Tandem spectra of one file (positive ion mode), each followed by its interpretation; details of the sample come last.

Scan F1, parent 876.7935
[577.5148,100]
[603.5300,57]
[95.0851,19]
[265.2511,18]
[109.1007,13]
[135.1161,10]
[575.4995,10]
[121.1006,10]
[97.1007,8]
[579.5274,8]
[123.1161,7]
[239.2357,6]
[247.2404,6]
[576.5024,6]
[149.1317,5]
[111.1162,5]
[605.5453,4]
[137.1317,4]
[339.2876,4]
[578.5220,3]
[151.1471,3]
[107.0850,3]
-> triacylglycerol; TG 52:2; C55H102O6; [M+NH4]+. Sum composition; the individual chains are not resolved. Eluted at 4370 s.
Annotated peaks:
  605.5453: C39H73O4+
  603.5300: C39H71O4+
  577.5148: C37H69O4+
  575.4995: C37H67O4+
  265.2511: C18H33O+
  247.2404: C18H31+
  239.2357: C16H31O+
  149.1317: C11H17+
  137.1317: C10H17+
  135.1161: C10H15+
  123.1161: C9H15+
  121.1006: C9H13+
  111.1162: C8H15+
  109.1007: C8H13+
  97.1007: C7H13+
  95.0851: C7H11+

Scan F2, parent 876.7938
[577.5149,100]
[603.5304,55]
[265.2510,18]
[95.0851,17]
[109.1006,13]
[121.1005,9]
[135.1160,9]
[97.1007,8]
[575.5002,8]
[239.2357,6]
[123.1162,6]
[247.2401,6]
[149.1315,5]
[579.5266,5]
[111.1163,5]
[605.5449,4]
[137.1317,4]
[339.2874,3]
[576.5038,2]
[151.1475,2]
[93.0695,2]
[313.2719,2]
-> Level 3: TG 52:2 | C55H102O6 | [M+NH4]+. Sum composition; the individual chains are not resolved. Eluted at 4500 s.
Annotated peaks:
  605.5449: C39H73O4+
  603.5304: C39H71O4+
  577.5149: C37H69O4+
  575.5002: C37H67O4+
  265.2510: C18H33O+
  247.2401: C18H31+
  239.2357: C16H31O+
  149.1315: C11H17+
  135.1160: C10H15+
  123.1162: C9H15+
  121.1005: C9H13+
  111.1163: C8H15+
  109.1006: C8H13+
  97.1007: C7H13+
  95.0851: C7H11+

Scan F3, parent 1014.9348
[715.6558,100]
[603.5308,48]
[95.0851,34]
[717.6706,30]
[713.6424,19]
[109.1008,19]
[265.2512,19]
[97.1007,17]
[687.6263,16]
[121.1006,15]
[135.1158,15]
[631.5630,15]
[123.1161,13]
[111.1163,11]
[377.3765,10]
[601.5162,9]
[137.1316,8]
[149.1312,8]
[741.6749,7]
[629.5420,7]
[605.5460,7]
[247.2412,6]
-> triacylglycerol; TG 62:3; C65H120O6; [M+NH4]+. Only the total of carbons and double bonds is known. Eluted at 4404 s.
Annotated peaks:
  741.6749: C49H89O4+
  717.6706: C47H89O4+
  715.6558: C47H87O4+
  713.6424: C47H85O4+
  687.6263: C45H83O4+
  631.5630: C41H75O4+
  605.5460: C39H73O4+
  603.5308: C39H71O4+
  601.5162: C39H69O4+
  377.3765: C26H49O+
  265.2512: C18H33O+
  247.2412: C18H31+
  149.1312: C11H17+
  137.1316: C10H17+
  135.1158: C10H15+
  123.1161: C9H15+
  121.1006: C9H13+
  111.1163: C8H15+
  109.1008: C8H13+
  97.1007: C7H13+
  95.0851: C7H11+

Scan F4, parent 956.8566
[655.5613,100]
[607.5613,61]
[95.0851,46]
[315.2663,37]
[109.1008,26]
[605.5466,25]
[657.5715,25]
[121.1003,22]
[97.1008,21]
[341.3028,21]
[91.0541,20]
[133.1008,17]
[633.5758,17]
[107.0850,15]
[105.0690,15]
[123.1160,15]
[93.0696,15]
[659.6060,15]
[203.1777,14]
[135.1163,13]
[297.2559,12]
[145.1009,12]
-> Level 3: TG 58:4 | C61H110O6 | [M+NH4]+. Eluted at 4316 s.
Annotated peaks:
  655.5613: C43H75O4+
  633.5758: C41H77O4+
  607.5613: C39H75O4+
  605.5466: C39H73O4+
  341.3028: C21H41O3+
  315.2663: C22H35O+
  297.2559: C22H33+
  203.1777: C15H23+
  145.1009: C11H13+
  135.1163: C10H15+
  133.1008: C10H13+
  123.1160: C9H15+
  121.1003: C9H13+
  109.1008: C8H13+
  107.0850: C8H11+
  105.0690: C8H9+
  97.1008: C7H13+
  95.0851: C7H11+
  93.0696: C7H9+
  91.0541: C7H7+

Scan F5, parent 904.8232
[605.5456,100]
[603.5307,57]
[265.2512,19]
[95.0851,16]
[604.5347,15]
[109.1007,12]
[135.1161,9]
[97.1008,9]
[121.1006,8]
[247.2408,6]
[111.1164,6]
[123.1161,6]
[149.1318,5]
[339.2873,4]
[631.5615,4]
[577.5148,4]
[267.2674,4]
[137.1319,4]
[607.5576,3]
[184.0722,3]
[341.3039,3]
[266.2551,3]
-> Lipid: TG 54:2 (C57H106O6, [M+NH4]+). Only the total of carbons and double bonds is known. Eluted at 4371 s.
Annotated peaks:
  631.5615: C41H75O4+
  605.5456: C39H73O4+
  603.5307: C39H71O4+
  577.5148: C37H69O4+
  339.2873: C21H39O3+
  265.2512: C18H33O+
  247.2408: C18H31+
  149.1318: C11H17+
  135.1161: C10H15+
  123.1161: C9H15+
  121.1006: C9H13+
  111.1164: C8H15+
  109.1007: C8H13+
  97.1008: C7H13+
  95.0851: C7H11+

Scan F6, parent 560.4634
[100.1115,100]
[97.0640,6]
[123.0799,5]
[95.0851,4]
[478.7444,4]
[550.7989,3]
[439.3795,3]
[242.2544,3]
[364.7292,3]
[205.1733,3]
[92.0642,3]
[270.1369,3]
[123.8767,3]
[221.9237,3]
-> The ion is C35H62NO4+. (p = 0.92). Eluted at 4450 s.
Annotated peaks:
  123.0799: C8H11O+
  100.1115: C6H14N+
  97.0640: C6H9O+

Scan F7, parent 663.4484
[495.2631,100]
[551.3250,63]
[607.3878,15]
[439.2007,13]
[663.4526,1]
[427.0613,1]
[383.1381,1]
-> C42H63O4P, seen as [M+H]+. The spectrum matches Tris(2,4-di-tert-butylphenyl)phosphate, c1cc(C(C)(C)C)cc(C(C)(C)C)c1OP(=O)(Oc1ccc(C(C)(C)C)cc1C(C)(C)C)Oc1ccc(C(C)(C)C)cc1C(C)(C)C (MSI level 2). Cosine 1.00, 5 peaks. Eluted at 4527 s.
Annotated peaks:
  663.4526: C42H64O4P+ (precursor)
  607.3878: C38H56O4P+ (loss of C4H8)
  551.3250: C34H48O4P+ (loss of C8H16)
  495.2631: C30H40O4P+ (loss of C12H24)
  439.2007: C26H32O4P+
  383.1381: C22H24O4P+

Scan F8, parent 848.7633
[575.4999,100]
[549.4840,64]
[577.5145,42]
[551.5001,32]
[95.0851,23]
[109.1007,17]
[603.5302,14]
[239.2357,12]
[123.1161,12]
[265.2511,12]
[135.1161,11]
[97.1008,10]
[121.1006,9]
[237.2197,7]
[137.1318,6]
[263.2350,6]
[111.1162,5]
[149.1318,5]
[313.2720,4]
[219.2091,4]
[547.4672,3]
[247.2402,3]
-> triacylglycerol; TG 50:2; C53H98O6; [M+NH4]+. Eluted at 4376 s.
Annotated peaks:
  603.5302: C39H71O4+
  577.5145: C37H69O4+
  575.4999: C37H67O4+
  551.5001: C35H67O4+
  549.4840: C35H65O4+
  313.2720: C19H37O3+
  265.2511: C18H33O+
  263.2350: C18H31O+
  239.2357: C16H31O+
  237.2197: C16H29O+
  149.1318: C11H17+
  137.1318: C10H17+
  135.1161: C10H15+
  123.1161: C9H15+
  121.1006: C9H13+
  111.1162: C8H15+
  109.1007: C8H13+
  97.1008: C7H13+
  95.0851: C7H11+

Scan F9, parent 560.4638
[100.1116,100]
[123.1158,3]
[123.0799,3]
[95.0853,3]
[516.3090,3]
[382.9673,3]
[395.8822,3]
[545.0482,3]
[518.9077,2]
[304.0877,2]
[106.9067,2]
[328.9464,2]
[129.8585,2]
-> The ion is C35H62NO4+. (p = 0.92). Eluted at 4517 s.
Annotated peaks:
  100.1116: C6H14N+

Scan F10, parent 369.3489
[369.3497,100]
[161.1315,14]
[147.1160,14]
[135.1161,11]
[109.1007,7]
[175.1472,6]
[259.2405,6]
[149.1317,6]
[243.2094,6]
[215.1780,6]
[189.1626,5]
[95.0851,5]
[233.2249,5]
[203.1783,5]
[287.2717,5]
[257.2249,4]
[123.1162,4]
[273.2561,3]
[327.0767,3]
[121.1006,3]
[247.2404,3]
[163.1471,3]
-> The ion is C27H45+. Class: Steroids and steroid derivatives. (p = 1.00). Eluted at 4421 s.
Annotated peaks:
  369.3497: C27H45+ (precursor)
  287.2717: C21H35+ (loss of C6H10)
  273.2561: C20H33+ (loss of C7H12)
  259.2405: C19H31+ (loss of C8H14)
  257.2249: C19H29+ (loss of C8H16)
  247.2404: C18H31+ (loss of C9H14)
  243.2094: C18H27+ (loss of C9H18)
  233.2249: C17H29+ (loss of C10H16)
  215.1780: C16H23+ (loss of C11H22)
  203.1783: C15H23+ (loss of C12H22)
  189.1626: C14H21+ (loss of C13H24)
  175.1472: C13H19+ (loss of C14H26)
  163.1471: C12H19+
  161.1315: C12H17+
  149.1317: C11H17+
  147.1160: C11H15+
  135.1161: C10H15+
  123.1162: C9H15+
  121.1006: C9H13+
  109.1007: C8H13+
  95.0851: C7H11+

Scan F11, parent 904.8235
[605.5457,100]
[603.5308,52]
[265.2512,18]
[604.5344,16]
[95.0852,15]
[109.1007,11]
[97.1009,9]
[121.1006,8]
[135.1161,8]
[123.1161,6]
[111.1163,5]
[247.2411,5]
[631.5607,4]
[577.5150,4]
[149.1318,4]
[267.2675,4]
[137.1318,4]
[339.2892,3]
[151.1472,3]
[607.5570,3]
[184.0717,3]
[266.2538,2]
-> [M+NH4]+ of TG 54:2, C57H106O6 (rule-based lipid annotation). Sum composition; the individual chains are not resolved. Eluted at 4502 s.
Annotated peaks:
  631.5607: C41H75O4+
  605.5457: C39H73O4+
  603.5308: C39H71O4+
  577.5150: C37H69O4+
  265.2512: C18H33O+
  247.2411: C18H31+
  149.1318: C11H17+
  135.1161: C10H15+
  123.1161: C9H15+
  121.1006: C9H13+
  111.1163: C8H15+
  109.1007: C8H13+
  97.1009: C7H13+
  95.0852: C7H11+

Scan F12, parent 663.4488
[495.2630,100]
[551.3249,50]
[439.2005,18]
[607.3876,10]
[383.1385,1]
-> Neutral formula C42H63O4P ([M+H]+); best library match Tris(2,4-di-tert-butylphenyl)phosphate, SMILES CC(C)(C)c1ccc(OP(=O)(Oc2ccc(C(C)(C)C)cc2C(C)(C)C)Oc2ccc(C(C)(C)C)cc2C(C)(C)C)c(C(C)(C)C)c1. No standard was run, so an isomer is possible. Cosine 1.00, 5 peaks. Eluted at 4397 s.
Annotated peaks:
  607.3876: C38H56O4P+ (loss of C4H8)
  551.3249: C34H48O4P+ (loss of C8H16)
  495.2630: C30H40O4P+ (loss of C12H24)
  439.2005: C26H32O4P+
  383.1385: C22H24O4P+

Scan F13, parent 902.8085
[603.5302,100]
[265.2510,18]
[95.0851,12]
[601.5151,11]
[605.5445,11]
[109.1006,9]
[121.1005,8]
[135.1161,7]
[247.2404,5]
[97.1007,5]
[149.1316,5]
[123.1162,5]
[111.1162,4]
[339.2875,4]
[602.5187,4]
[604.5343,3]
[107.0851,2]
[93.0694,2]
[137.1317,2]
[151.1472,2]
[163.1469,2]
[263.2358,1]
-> Level 3: TG 54:3 | C57H104O6 | [M+NH4]+. Only the total of carbons and double bonds is known. Eluted at 4375 s.
Annotated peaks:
  603.5302: C39H71O4+
  601.5151: C39H69O4+
  339.2875: C21H39O3+
  265.2510: C18H33O+
  247.2404: C18H31+
  149.1316: C11H17+
  135.1161: C10H15+
  123.1162: C9H15+
  121.1005: C9H13+
  111.1162: C8H15+
  109.1006: C8H13+
  97.1007: C7H13+
  95.0851: C7H11+

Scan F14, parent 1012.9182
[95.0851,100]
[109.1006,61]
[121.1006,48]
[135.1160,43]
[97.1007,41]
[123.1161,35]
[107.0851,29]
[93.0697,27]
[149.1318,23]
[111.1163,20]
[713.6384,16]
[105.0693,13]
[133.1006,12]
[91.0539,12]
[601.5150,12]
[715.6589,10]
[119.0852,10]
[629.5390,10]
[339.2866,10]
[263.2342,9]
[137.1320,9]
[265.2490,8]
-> Ion formula probably C65H122NO6+. Eluted at 4372 s.
Annotated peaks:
  715.6589: C47H87O4+
  713.6384: C47H85O4+
  601.5150: C39H69O4+
  339.2866: C21H39O3+
  149.1318: C11H17+
  137.1320: C10H17+
  135.1160: C10H15+
  133.1006: C10H13+
  123.1161: C9H15+
  121.1006: C9H13+
  119.0852: C9H11+
  111.1163: C8H15+
  109.1006: C8H13+
  107.0851: C8H11+
  105.0693: C8H9+
  97.1007: C7H13+
  95.0851: C7H11+
  93.0697: C7H9+
  91.0539: C7H7+

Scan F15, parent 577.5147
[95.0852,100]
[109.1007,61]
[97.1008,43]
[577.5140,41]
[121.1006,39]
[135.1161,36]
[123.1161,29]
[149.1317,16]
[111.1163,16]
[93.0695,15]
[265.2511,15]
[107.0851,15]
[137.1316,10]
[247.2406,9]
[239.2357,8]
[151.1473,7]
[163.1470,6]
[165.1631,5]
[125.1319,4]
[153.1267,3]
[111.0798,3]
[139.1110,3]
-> The ion is C37H69O4+. (p = 1.00). Eluted at 4321 s.
Annotated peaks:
  577.5140: C37H69O4+ (precursor)
  265.2511: C18H33O+
  247.2406: C18H31+
  239.2357: C16H31O+
  165.1631: C12H21+
  163.1470: C12H19+
  151.1473: C11H19+
  149.1317: C11H17+
  137.1316: C10H17+
  135.1161: C10H15+
  125.1319: C9H17+
  123.1161: C9H15+
  121.1006: C9H13+
  111.1163: C8H15+
  109.1007: C8H13+
  107.0851: C8H11+
  97.1008: C7H13+
  95.0852: C7H11+
  93.0695: C7H9+

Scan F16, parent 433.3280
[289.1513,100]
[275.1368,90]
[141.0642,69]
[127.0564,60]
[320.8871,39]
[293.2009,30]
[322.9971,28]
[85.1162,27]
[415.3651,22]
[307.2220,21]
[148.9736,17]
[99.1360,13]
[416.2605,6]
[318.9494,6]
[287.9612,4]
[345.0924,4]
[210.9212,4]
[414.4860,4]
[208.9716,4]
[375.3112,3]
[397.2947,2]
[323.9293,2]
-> Unknown. Eluted at 4526 s.

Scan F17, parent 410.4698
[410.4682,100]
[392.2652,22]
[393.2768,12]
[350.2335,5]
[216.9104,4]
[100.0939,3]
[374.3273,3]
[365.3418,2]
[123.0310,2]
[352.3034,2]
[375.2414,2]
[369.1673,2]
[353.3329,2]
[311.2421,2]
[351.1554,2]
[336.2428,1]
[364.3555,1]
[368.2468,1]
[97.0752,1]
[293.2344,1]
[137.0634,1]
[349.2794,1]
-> Unknown. Eluted at 4498 s.

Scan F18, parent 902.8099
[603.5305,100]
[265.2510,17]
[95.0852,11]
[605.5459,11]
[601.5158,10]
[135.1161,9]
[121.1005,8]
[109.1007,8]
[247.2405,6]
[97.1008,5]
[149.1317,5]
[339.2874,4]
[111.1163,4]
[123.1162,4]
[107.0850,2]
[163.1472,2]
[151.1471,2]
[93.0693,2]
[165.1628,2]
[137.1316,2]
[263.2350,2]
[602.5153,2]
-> Level 3: TG 54:3 | C57H104O6 | [M+NH4]+. Eluted at 4439 s.
Annotated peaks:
  605.5459: C39H73O4+
  603.5305: C39H71O4+
  601.5158: C39H69O4+
  339.2874: C21H39O3+
  265.2510: C18H33O+
  247.2405: C18H31+
  149.1317: C11H17+
  135.1161: C10H15+
  121.1005: C9H13+
  111.1163: C8H15+
  109.1007: C8H13+
  97.1008: C7H13+
  95.0852: C7H11+

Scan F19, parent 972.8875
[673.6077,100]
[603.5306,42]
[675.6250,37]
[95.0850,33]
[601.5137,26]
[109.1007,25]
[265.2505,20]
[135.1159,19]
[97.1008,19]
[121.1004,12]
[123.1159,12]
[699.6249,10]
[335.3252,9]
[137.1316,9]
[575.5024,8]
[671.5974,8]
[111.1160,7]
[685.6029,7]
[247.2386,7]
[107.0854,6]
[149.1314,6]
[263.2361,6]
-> Lipid: TG 59:3 (C62H114O6, [M+NH4]+). Only the total of carbons and double bonds is known. Eluted at 4351 s.
Annotated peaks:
  699.6249: C46H83O4+
  675.6250: C44H83O4+
  673.6077: C44H81O4+
  603.5306: C39H71O4+
  601.5137: C39H69O4+
  575.5024: C37H67O4+
  265.2505: C18H33O+
  263.2361: C18H31O+
  149.1314: C11H17+
  137.1316: C10H17+
  135.1159: C10H15+
  123.1159: C9H15+
  121.1004: C9H13+
  111.1160: C8H15+
  109.1007: C8H13+
  107.0854: C8H11+
  97.1008: C7H13+
  95.0850: C7H11+

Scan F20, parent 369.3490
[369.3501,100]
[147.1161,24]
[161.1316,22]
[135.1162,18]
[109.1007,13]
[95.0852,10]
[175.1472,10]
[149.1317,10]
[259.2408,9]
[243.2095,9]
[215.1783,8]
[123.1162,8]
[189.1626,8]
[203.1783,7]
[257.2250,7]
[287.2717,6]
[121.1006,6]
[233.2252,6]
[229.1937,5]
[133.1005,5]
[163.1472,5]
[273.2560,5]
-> The ion is C27H45+. (p = 1.00). Eluted at 4335 s.
Annotated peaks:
  369.3501: C27H45+ (precursor)
  287.2717: C21H35+ (loss of C6H10)
  273.2560: C20H33+ (loss of C7H12)
  259.2408: C19H31+ (loss of C8H14)
  257.2250: C19H29+ (loss of C8H16)
  243.2095: C18H27+ (loss of C9H18)
  233.2252: C17H29+ (loss of C10H16)
  229.1937: C17H25+ (loss of C10H20)
  215.1783: C16H23+ (loss of C11H22)
  203.1783: C15H23+ (loss of C12H22)
  189.1626: C14H21+ (loss of C13H24)
  175.1472: C13H19+ (loss of C14H26)
  163.1472: C12H19+
  161.1316: C12H17+
  149.1317: C11H17+
  147.1161: C11H15+
  135.1162: C10H15+
  133.1005: C10H13+
  123.1162: C9H15+
  121.1006: C9H13+
  109.1007: C8H13+
  95.0852: C7H11+

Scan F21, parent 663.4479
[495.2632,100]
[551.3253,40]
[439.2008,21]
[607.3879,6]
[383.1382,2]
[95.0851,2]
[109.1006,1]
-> Putatively Tris(2,4-di-tert-butylphenyl)phosphate (C42H63O4P, [M+H]+): CC(C)(C)c1ccc(OP(=O)(Oc2ccc(C(C)(C)C)cc2C(C)(C)C)Oc2ccc(C(C)(C)C)cc2C(C)(C)C)c(C(C)(C)C)c1 No standard was run, so an isomer is possible. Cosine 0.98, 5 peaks. Eluted at 4336 s.
Annotated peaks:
  607.3879: C38H56O4P+ (loss of C4H8)
  551.3253: C34H48O4P+ (loss of C8H16)
  495.2632: C30H40O4P+ (loss of C12H24)
  439.2008: C26H32O4P+
  383.1382: C22H24O4P+

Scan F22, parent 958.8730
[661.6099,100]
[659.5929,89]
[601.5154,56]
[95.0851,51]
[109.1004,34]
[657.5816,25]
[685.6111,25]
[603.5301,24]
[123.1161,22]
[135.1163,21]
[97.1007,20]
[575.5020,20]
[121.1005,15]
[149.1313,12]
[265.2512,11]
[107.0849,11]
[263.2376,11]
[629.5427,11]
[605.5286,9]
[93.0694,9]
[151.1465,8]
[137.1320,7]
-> Level 3: TG 58:3 | C61H112O6 | [M+NH4]+. Sum composition; the individual chains are not resolved. Eluted at 4344 s.
Annotated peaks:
  685.6111: C45H81O4+
  661.6099: C43H81O4+
  659.5929: C43H79O4+
  603.5301: C39H71O4+
  601.5154: C39H69O4+
  575.5020: C37H67O4+
  265.2512: C18H33O+
  151.1465: C11H19+
  149.1313: C11H17+
  137.1320: C10H17+
  135.1163: C10H15+
  123.1161: C9H15+
  121.1005: C9H13+
  109.1004: C8H13+
  107.0849: C8H11+
  97.1007: C7H13+
  95.0851: C7H11+
  93.0694: C7H9+

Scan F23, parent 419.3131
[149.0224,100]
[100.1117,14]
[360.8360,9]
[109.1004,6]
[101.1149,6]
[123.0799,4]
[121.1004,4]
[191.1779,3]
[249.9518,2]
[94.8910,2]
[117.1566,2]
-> C26H43O4+; most likely C26H42O4 as [M+H]+. No structure assigned. (p = 0.97). Eluted at 4483 s.
Annotated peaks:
  149.0224: C8H5O3+
  123.0799: C8H11O+
  109.1004: C8H13+
Ranked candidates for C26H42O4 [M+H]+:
  30% Diisononyl phthalate, CC(C)CCCCCCOC(=O)c1ccccc1C(=O)OCCCCCCC(C)C
  4% Octyl decyl phthalate, CCCCCCCCCCOC(=O)c1ccccc1C(=O)OCCCCCCCC
  3% Dinonyl phthalate, CCCCCCCCCOC(=O)c1ccccc1C(=O)OCCCCCCCCC
  63% not listed

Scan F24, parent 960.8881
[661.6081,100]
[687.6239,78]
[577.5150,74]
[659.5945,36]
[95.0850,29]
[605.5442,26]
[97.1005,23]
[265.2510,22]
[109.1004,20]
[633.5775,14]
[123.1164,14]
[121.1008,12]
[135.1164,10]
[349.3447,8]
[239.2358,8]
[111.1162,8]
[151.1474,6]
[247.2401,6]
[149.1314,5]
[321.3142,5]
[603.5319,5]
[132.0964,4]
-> [M+NH4]+ of TG 58:2, C61H114O6 (rule-based lipid annotation). Only the total of carbons and double bonds is known. Eluted at 4359 s.
Annotated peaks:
  687.6239: C45H83O4+
  661.6081: C43H81O4+
  659.5945: C43H79O4+
  633.5775: C41H77O4+
  603.5319: C39H71O4+
  577.5150: C37H69O4+
  349.3447: C24H45O+
  321.3142: C22H41O+
  265.2510: C18H33O+
  247.2401: C18H31+
  239.2358: C16H31O+
  151.1474: C11H19+
  149.1314: C11H17+
  135.1164: C10H15+
  123.1164: C9H15+
  121.1008: C9H13+
  111.1162: C8H15+
  109.1004: C8H13+
  97.1005: C7H13+
  95.0850: C7H11+

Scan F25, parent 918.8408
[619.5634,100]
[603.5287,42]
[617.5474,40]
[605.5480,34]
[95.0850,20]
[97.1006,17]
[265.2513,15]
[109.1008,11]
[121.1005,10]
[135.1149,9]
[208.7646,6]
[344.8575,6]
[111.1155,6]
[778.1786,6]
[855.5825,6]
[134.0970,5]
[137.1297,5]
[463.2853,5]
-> Level 3: TG 55:2 | C58H108O6 | [M+NH4]+. Sum composition; the individual chains are not resolved. Eluted at 4312 s.
Annotated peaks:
  619.5634: C40H75O4+
  617.5474: C40H73O4+
  605.5480: C39H73O4+
  265.2513: C18H33O+
  121.1005: C9H13+
  111.1155: C8H15+
  109.1008: C8H13+
  97.1006: C7H13+
  95.0850: C7H11+

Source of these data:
Sample origin: Mus musculus
Mass spectrometer: LTQ Orbitrap Velos Pro
Preparation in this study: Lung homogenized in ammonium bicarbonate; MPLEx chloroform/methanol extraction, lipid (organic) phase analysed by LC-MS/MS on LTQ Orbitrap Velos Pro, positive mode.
Material: lung
Method: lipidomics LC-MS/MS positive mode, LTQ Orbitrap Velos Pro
Time: 1 days
Data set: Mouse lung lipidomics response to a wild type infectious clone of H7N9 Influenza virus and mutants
Tags: omics, lipidomics, H7N9
Repository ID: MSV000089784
